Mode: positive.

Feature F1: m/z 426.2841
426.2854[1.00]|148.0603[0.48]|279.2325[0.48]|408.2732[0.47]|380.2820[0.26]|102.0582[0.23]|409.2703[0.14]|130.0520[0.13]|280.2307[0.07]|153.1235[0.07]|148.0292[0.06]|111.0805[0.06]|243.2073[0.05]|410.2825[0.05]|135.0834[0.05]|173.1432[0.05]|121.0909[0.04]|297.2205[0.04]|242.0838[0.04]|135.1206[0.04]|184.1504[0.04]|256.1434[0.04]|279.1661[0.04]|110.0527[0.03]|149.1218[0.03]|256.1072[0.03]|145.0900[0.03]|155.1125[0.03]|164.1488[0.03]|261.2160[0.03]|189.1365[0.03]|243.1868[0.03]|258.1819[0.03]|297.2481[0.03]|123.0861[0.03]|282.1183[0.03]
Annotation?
C23H40NO6+; most likely C23H39NO6 as [M+H]+. No structure assigned. Class: Carboxylic acids and derivatives. Estimated probability 0.90. Observed at 334 s.
Annotated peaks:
- 111.0805 C7H11O+
- 148.0603 C5H10NO4+
- 279.2325 C18H31O2+ (loss of C5H9NO4)
- 297.2205 C21H29O+ (loss of C2H11NO5)
- 380.2820 C22H38NO4+ (loss of CH2O2)
- 408.2732 C23H38NO5+ (loss of H2O)
- 426.2854 precursor

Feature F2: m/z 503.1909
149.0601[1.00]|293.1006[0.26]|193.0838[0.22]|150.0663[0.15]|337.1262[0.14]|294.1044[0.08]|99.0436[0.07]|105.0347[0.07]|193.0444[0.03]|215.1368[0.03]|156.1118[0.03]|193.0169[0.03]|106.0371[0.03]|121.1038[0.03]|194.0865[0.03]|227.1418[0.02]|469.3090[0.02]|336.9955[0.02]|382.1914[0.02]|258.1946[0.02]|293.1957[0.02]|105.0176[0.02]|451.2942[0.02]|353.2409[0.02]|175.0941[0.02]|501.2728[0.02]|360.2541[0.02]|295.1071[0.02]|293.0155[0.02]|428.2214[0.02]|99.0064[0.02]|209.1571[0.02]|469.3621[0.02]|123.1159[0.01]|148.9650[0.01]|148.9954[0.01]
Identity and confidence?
C26H31O10+; most likely C26H30O10 as [M+H]+. No structure assigned. Estimated probability 0.95. Observed at 336 s.
Structure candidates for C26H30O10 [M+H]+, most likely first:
- O=C(CCC(=O)OCCOCCOC(=O)c1ccccc1)OCCOCCOC(=O)c1ccccc1 (in silico) 0.22
- none of these 0.78
Annotated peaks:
- 99.0436 C5H7O2+
- 105.0347 C7H5O+
- 149.0601 C9H9O2+
- 293.1006 C15H17O6+

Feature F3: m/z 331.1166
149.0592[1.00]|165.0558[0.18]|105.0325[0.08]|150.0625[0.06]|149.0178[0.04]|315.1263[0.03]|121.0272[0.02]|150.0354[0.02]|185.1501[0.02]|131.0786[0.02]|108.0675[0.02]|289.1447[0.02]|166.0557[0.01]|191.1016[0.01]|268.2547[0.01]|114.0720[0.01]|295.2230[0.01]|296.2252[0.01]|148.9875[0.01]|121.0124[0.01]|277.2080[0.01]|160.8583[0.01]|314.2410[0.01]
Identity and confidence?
C18H19O6+; most likely C18H18O6 as [M+H]+. No structure assigned. Class: Benzene and substituted derivatives. Estimated probability 0.96. Observed at 337 s.
Structure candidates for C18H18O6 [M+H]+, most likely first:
- O=C(OCCOCCOC(=O)c1ccc(O)cc1)c1ccccc1 (in silico) 0.17
- O=C(OCCOCCOC(=O)c1ccccc1O)c1ccccc1 (in silico) 0.06
- none of these 0.77
Annotated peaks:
- 105.0325 C7H5O+
- 149.0592 C9H9O2+ (loss of C9H10O4)
- 165.0558 C9H9O3+ (loss of C9H10O3)

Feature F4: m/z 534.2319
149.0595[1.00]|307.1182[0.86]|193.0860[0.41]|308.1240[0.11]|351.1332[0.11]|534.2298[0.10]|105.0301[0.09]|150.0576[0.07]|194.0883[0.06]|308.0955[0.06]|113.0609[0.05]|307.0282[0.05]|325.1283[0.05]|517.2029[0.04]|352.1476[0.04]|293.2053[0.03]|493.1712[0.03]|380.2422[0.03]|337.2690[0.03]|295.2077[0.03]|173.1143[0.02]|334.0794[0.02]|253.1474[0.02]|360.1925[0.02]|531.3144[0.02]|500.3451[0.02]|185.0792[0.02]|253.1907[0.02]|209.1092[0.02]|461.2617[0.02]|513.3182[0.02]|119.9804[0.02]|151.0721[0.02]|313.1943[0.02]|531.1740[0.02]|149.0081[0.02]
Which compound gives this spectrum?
C27H36NO10+; most likely C27H32O10 as [M+NH4]+. No structure assigned. Class: Benzene and substituted derivatives. Estimated probability 0.94. Observed at 350 s.
Structure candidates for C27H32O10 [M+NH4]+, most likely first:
- O=C(CCCC(=O)OCCOCCOC(=O)c1ccccc1)OCCOCCOC(=O)c1ccccc1 (in silico) 0.20
- none of these 0.80
Annotated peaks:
- 113.0609 C6H9O2+
- 149.0595 C9H9O2+
- 193.0860 C11H13O3+
- 307.1182 C16H19O6+
- 308.0955 C11H18NO9+
- 325.1283 C16H21O7+
- 534.2298 precursor

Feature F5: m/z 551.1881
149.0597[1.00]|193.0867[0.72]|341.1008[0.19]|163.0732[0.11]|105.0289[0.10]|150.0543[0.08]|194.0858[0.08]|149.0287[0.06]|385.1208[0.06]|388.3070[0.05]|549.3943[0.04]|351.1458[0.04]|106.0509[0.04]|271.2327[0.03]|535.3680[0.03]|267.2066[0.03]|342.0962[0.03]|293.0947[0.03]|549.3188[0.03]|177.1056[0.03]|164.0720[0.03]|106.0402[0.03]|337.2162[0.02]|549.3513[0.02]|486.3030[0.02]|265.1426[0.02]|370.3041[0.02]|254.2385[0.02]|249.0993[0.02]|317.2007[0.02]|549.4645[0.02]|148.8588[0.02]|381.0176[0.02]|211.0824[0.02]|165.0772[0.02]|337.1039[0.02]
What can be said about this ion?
C30H31O10+; most likely C30H30O10 as [M+H]+. No structure assigned. Class: Benzene and substituted derivatives. Estimated probability 0.93. Observed at 364 s.
Structure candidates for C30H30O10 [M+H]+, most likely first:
- O=C(OCCOCCOC(=O)c1ccccc1C(=O)OCCOCCOC(=O)c1ccccc1)c1ccccc1 (in silico) 0.22
- none of these 0.78
Annotated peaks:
- 149.0597 C9H9O2+
- 193.0867 C11H13O3+
- 341.1008 C19H17O6+
- 385.1208 C28H17O2+ (loss of C2H14O8)

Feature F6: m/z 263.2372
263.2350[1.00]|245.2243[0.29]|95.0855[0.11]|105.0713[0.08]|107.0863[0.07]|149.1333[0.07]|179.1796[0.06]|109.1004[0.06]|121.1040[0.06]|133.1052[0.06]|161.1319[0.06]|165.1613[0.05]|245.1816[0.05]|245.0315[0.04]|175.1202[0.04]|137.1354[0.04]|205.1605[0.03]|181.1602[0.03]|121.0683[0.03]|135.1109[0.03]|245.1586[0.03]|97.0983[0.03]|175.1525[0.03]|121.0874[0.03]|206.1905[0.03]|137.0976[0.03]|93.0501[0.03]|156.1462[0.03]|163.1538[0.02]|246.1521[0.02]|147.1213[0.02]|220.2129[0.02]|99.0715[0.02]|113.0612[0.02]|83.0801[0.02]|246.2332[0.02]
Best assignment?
Composition C18H31O+; not identified further. Estimated probability 0.95. Observed at 365 s.
Annotated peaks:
- 95.0855 C7H11+ (loss of C11H20O)
- 105.0713 C8H9+ (loss of C10H22O)
- 107.0863 C8H11+ (loss of C10H20O)
- 109.1004 C8H13+ (loss of C10H18O)
- 137.0976 C9H13O+ (loss of C9H18)
- 149.1333 C11H17+ (loss of C7H14O)
- 161.1319 C12H17+ (loss of C6H14O)
- 179.1796 C13H23+ (loss of C5H8O)
- 181.1602 C12H21O+ (loss of C6H10)
- 205.1605 C14H21O+ (loss of C4H10)
- 245.2243 C18H29+ (loss of H2O)
- 263.2350 precursor

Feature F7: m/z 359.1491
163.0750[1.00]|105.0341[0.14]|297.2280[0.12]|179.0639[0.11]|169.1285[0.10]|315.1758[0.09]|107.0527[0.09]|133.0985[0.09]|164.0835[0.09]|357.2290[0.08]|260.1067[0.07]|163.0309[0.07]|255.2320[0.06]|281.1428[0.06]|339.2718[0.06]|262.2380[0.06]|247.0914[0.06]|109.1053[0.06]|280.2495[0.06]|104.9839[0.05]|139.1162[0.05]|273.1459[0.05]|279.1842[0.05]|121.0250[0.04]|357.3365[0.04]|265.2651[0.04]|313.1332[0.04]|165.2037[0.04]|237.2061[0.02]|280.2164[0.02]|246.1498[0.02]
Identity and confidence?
C20H23O6+; most likely C20H22O6 as [M+H]+. No structure assigned. Estimated probability 0.90. Observed at 382 s.
Annotated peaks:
- 105.0341 C7H5O+
- 163.0750 C10H11O2+ (loss of C10H12O4)
- 273.1459 C17H21O3+ (loss of C3H2O3)

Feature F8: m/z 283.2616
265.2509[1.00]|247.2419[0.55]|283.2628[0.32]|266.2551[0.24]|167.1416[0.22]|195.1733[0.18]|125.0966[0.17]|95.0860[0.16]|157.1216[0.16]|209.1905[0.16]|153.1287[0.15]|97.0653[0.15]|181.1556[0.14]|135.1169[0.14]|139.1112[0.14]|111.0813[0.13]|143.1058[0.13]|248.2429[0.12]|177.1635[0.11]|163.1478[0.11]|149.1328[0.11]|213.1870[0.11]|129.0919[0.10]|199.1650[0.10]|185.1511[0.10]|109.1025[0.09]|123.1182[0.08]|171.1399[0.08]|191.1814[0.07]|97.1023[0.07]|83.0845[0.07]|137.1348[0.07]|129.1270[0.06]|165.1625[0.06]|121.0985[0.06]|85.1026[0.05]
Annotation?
Composition C18H35O2+; not identified further. Estimated probability 1.00. Observed at 391 s.
Annotated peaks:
- 83.0845 C6H11+
- 85.1026 C6H13+ (loss of C12H22O2)
- 95.0860 C7H11+ (loss of C11H24O2)
- 97.0653 C6H9O+ (loss of C12H26O)
- 97.1023 C7H13+ (loss of C11H22O2)
- 109.1025 C8H13+ (loss of C10H22O2)
- 111.0813 C7H11O+ (loss of C11H24O)
- 123.1182 C9H15+ (loss of C9H20O2)
- 125.0966 C8H13O+ (loss of C10H22O)
- 129.0919 C7H13O2+ (loss of C11H22)
- 129.1270 C8H17O+ (loss of C10H18O)
- 135.1169 C10H15+ (loss of C8H20O2)
- 139.1112 C9H15O+ (loss of C9H20O)
- 143.1058 C8H15O2+ (loss of C10H20)
- 149.1328 C11H17+ (loss of C7H18O2)
- 153.1287 C10H17O+ (loss of C8H18O)
- 157.1216 C9H17O2+ (loss of C9H18)
- 165.1625 C12H21+ (loss of C6H14O2)
- 167.1416 C11H19O+ (loss of C7H16O)
- 171.1399 C10H19O2+ (loss of C8H16)
- 195.1733 C13H23O+ (loss of C5H12O)
- 209.1905 C14H25O+ (loss of C4H10O)
- 213.1870 C13H25O2+ (loss of C5H10)
- 247.2419 C18H31+ (loss of 2 H2O)
- 265.2509 C18H33O+ (loss of H2O)
- 283.2628 precursor

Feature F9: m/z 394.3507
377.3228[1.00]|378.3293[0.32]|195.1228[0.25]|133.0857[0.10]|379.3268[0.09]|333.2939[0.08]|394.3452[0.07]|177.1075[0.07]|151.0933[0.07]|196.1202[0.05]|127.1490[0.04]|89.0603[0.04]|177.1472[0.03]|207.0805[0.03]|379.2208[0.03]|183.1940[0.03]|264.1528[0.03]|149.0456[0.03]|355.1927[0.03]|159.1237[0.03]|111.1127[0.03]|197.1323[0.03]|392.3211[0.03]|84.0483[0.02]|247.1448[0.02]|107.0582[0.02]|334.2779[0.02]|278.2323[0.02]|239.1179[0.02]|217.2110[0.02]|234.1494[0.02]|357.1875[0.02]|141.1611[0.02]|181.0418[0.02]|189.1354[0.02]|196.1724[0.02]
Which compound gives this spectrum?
C21H48NO5+; most likely C21H44O5 as [M+NH4]+. No structure assigned. Class: Organooxygen compounds. Estimated probability 0.95. Observed at 410 s.
Structure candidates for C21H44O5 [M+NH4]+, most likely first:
- 2-[2-[2-(2-tridecoxyethoxy)ethoxy]ethoxy]ethanol, CCCCCCCCCCCCCOCCOCCOCCOCCO 0.24
- 2-[2-[2-[2-(11-methyldodecoxy)ethoxy]ethoxy]ethoxy]ethanol, CC(C)CCCCCCCCCCOCCOCCOCCOCCO 0.10
- CCCCCCCCCC(C)CCOCCOCCOCCOCCO (in silico) 0.03
- none of these 0.63
Annotated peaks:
- 127.1490 C9H19+
- 195.1228 C8H19O5+ (loss of C13H29N)
- 196.1202 C7H18NO5+ (loss of C14H30)
- 377.3228 C21H45O5+ (loss of NH3)

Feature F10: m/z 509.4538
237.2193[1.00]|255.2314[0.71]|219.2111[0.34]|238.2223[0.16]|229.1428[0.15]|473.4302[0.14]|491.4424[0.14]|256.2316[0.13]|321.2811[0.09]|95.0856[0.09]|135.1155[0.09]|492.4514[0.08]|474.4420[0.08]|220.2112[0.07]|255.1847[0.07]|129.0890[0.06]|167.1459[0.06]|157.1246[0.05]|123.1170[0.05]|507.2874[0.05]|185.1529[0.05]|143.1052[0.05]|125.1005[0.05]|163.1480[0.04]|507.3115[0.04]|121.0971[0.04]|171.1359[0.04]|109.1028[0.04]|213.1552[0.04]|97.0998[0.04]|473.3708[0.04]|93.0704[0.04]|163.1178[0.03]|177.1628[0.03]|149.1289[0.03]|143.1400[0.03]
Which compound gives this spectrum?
Composition C32H61O4+; not identified further. Estimated probability 1.00. Observed at 429 s.
Annotated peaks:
- 95.0856 C7H11+
- 109.1028 C8H13+
- 123.1170 C9H15+
- 135.1155 C10H15+
- 143.1052 C8H15O2+
- 163.1480 C12H19+
- 185.1529 C11H21O2+
- 219.2111 C16H27+
- 229.1428 C12H21O4+
- 237.2193 C16H29O+
- 255.2314 C16H31O2+
- 321.2811 C21H37O2+ (loss of C11H24O2)
- 491.4424 C32H59O3+ (loss of H2O)

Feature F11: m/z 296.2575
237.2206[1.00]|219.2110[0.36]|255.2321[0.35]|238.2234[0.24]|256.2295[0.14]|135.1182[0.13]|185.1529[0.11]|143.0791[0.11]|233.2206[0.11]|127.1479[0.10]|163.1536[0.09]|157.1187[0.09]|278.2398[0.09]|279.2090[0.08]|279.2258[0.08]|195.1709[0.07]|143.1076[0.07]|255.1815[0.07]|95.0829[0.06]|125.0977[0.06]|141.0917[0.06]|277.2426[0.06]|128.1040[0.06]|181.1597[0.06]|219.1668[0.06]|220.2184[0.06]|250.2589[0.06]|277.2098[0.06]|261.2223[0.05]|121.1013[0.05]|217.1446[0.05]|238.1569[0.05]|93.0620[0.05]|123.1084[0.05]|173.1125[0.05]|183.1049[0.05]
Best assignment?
Composition C18H34NO2+; not identified further. Estimated probability 0.90. Observed at 429 s.
Annotated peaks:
- 121.1013 C9H13+ (loss of C9H21NO2)
- 125.0977 C8H13O+ (loss of C10H21NO)
- 127.1479 C9H19+ (loss of C9H15NO2)
- 135.1182 C10H15+ (loss of C8H19NO2)
- 141.0917 C8H13O2+ (loss of C10H21N)
- 143.1076 C8H15O2+ (loss of C10H19N)
- 181.1597 C12H21O+ (loss of C6H13NO)
- 185.1529 C11H21O2+ (loss of C7H13N)
- 219.2110 C16H27+ (loss of C2H7NO2)
- 237.2206 C16H29O+ (loss of C2H5NO)
- 255.2321 C16H31O2+ (loss of C2H3N)
- 256.2295 C15H30NO2+ (loss of C3H4)
- 261.2223 C18H29O+ (loss of H2O + NH3)

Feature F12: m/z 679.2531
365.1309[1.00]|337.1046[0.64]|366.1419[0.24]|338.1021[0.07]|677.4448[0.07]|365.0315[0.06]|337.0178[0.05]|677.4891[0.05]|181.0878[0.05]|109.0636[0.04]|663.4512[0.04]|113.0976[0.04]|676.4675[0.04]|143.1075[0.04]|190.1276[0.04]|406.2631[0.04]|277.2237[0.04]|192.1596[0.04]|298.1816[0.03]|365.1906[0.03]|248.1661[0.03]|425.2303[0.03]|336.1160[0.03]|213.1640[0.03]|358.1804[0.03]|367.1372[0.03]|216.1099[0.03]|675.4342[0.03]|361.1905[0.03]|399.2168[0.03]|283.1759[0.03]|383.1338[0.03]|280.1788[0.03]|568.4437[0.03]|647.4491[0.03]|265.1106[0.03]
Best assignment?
Unassigned. Observed at 446 s.

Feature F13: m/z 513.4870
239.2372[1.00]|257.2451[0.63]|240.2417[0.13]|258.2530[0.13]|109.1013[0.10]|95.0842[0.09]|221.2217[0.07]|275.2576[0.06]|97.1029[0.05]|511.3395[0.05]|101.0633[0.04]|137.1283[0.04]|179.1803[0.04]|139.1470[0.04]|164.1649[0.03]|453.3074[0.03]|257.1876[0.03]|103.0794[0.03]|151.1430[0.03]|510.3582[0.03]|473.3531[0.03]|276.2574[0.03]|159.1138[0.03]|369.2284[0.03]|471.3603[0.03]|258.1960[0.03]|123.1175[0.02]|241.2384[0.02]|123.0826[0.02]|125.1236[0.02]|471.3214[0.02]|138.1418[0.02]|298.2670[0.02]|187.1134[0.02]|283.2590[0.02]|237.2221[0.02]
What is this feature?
Composition C32H65O4+; not identified further. Estimated probability 0.96. Observed at 458 s.
Annotated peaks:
- 95.0842 C7H11+
- 97.1029 C7H13+
- 109.1013 C8H13+
- 239.2372 C16H31O+
- 257.2451 C16H33O2+
- 275.2576 C16H35O3+

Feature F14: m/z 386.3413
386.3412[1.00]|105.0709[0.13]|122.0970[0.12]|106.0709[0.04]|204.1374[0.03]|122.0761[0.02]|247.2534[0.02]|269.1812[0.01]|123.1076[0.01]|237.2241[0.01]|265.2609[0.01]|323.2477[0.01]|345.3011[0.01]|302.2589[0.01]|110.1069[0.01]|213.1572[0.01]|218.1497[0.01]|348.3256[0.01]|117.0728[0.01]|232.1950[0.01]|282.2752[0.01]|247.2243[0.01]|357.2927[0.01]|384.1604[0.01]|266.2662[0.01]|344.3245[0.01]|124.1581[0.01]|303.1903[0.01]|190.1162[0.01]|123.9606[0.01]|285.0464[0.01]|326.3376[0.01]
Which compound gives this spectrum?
C26H44NO+; most likely C26H43NO as [M+H]+. No structure assigned. Class: Fatty Acyls. Estimated probability 0.97. Observed at 493 s.
Annotated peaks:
- 105.0709 C8H9+
- 122.0970 C8H12N+
- 204.1374 C13H18NO+ (loss of C13H26)
- 348.3256 C23H42NO+ (loss of C3H2)
- 386.3412 precursor

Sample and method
Species: Homo sapiens
Instrument: maXis
Clinical group: deceased
Material: skin swab
Treatment: decomposition of donor body outdoors
Extract: 80% methanol
Method: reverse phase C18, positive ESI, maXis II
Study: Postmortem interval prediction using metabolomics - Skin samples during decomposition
